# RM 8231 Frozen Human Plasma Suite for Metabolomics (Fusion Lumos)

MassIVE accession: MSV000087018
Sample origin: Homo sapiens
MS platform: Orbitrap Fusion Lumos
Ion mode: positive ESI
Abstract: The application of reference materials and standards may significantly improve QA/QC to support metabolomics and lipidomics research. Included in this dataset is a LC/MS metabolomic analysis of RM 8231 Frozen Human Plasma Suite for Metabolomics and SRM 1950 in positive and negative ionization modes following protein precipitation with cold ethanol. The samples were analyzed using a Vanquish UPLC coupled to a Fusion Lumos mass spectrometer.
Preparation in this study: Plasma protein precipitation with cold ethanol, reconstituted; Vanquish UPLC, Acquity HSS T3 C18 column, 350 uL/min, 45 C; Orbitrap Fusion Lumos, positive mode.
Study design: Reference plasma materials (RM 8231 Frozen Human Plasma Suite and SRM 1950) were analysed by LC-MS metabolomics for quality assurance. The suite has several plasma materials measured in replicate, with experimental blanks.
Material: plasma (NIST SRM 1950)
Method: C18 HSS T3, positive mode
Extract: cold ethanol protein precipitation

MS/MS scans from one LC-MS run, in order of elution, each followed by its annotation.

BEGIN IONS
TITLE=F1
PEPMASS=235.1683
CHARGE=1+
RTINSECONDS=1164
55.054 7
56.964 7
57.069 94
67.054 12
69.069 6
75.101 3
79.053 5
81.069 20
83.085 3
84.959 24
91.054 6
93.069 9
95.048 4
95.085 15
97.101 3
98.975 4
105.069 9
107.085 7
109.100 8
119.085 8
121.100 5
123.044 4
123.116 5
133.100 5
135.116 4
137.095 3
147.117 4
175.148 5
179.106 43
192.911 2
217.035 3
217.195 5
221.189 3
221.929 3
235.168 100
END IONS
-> The ion is C15H23O2+. May be an in-source fragment. (p = 1.00).
Peak assignments: m/z 55.054 C4H7+; m/z 57.069 C4H9+; m/z 67.054 C5H7+; m/z 69.069 C5H9+; m/z 79.053 C6H7+; m/z 81.069 C6H9+; m/z 91.054 C7H7+; m/z 93.069 C7H9+; m/z 95.048 C6H7O+; m/z 95.085 C7H11+; m/z 105.069 C8H9+; m/z 107.085 C8H11+; m/z 109.100 C8H13+; m/z 119.085 C9H11+; m/z 121.100 C9H13+; m/z 123.044 C7H7O2+; m/z 123.116 C9H15+; m/z 133.100 C10H13+; m/z 135.116 C10H15+; m/z 175.148 C13H19+ loss of C2H4O2; m/z 179.106 C11H15O2+ loss of C4H8; m/z 235.168 precursor

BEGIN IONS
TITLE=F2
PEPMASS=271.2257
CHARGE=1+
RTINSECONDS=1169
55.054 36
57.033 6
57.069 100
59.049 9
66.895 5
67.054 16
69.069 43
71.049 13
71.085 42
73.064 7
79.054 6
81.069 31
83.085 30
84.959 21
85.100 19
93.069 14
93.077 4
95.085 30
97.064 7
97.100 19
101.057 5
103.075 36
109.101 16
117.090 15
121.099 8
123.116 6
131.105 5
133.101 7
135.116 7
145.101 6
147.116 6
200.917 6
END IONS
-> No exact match. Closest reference: MG 12:0 ([M+H-H2O]+ 257.2111), shifted by +14.0157 (+CH2). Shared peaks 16, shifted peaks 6. That gives C16H31O3+. Reads as one more CH2 (methylated form or homolog). The link is tentative.
Peak assignments: m/z 55.054 C4H7+; m/z 57.033 C3H5O+; m/z 57.069 C4H9+; m/z 67.054 C5H7+; m/z 69.069 C5H9+; m/z 71.049 C4H7O+; m/z 71.085 C5H11+; m/z 79.054 C6H7+; m/z 81.069 C6H9+; m/z 83.085 C6H11+; m/z 85.100 C6H13+; m/z 93.069 C7H9+; m/z 95.085 C7H11+; m/z 97.064 C6H9O+; m/z 97.100 C7H13+; m/z 103.075 C5H11O2+; m/z 109.101 C8H13+; m/z 117.090 C6H13O2+; m/z 121.099 C9H13+; m/z 123.116 C9H15+; m/z 131.105 C7H15O2+; m/z 133.101 C10H13+; m/z 135.116 C10H15+; m/z 147.116 C11H15+

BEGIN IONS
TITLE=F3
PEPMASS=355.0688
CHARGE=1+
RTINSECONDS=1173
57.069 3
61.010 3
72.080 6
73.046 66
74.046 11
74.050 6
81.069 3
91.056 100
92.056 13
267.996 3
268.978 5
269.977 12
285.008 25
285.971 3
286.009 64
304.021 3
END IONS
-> Unknown.

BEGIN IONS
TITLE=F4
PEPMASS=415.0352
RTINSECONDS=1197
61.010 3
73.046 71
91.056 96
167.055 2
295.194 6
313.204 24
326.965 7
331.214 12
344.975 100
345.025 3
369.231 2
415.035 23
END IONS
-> Unknown.

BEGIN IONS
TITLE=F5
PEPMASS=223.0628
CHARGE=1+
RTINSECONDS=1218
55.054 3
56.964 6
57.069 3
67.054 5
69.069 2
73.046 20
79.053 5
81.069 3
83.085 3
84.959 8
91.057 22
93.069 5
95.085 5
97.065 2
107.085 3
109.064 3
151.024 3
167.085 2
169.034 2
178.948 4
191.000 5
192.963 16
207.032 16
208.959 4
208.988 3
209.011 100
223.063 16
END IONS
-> No annotation.

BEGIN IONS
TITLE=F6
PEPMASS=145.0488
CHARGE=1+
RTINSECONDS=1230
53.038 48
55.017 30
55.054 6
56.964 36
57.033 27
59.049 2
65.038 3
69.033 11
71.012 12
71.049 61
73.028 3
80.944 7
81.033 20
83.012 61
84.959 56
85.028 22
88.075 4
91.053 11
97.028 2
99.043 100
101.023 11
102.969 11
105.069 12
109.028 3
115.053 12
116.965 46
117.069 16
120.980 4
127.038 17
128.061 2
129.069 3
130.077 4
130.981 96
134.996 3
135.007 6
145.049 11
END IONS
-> The ion is C6H9O4+. May be an in-source fragment. (p = 1.00).
Peak assignments: m/z 53.038 C4H5+ loss of C2H4O4; m/z 55.017 C3H3O+ loss of C3H6O3; m/z 55.054 C4H7+ loss of C2H2O4; m/z 57.033 C3H5O+ loss of C3H4O3; m/z 69.033 C4H5O+ loss of C2H4O3; m/z 71.012 C3H3O2+ loss of C3H6O2; m/z 71.049 C4H7O+ loss of C2H2O3; m/z 81.033 C5H5O+ loss of CH2O2 + H2O; m/z 83.012 C4H3O2+ loss of C2H6O2; m/z 85.028 C4H5O2+ loss of C2H4O2; m/z 99.043 C5H7O2+ loss of CH2O2; m/z 101.023 C4H5O3+ loss of C2H4O; m/z 127.038 C6H7O3+ loss of H2O; m/z 145.049 precursor

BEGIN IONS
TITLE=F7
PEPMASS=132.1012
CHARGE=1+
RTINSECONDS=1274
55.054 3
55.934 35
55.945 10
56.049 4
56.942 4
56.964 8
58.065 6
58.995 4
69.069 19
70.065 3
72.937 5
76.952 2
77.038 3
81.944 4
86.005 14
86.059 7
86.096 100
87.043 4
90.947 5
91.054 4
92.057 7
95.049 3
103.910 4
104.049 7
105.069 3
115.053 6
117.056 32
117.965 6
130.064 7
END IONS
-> Ion C6H14NO2+, likely [M+H]+ of C6H13NO2; structure open. (p = 0.98).
Peak assignments: m/z 58.065 C3H8N+ loss of C3H6O2; m/z 69.069 C5H9+ loss of CH5NO2; m/z 86.059 C4H8NO+ loss of C2H6O; m/z 86.096 C5H12N+ loss of CH2O2; m/z 87.043 C4H7O2+ loss of C2H7N
Structure candidates for C6H13NO2 [M+H]+, most likely first: Isoleucine, CCC(C)C(N)C(=O)O: 0.32; Leucine, CC(C)CC(N)C(=O)O: 0.05; other: 0.63
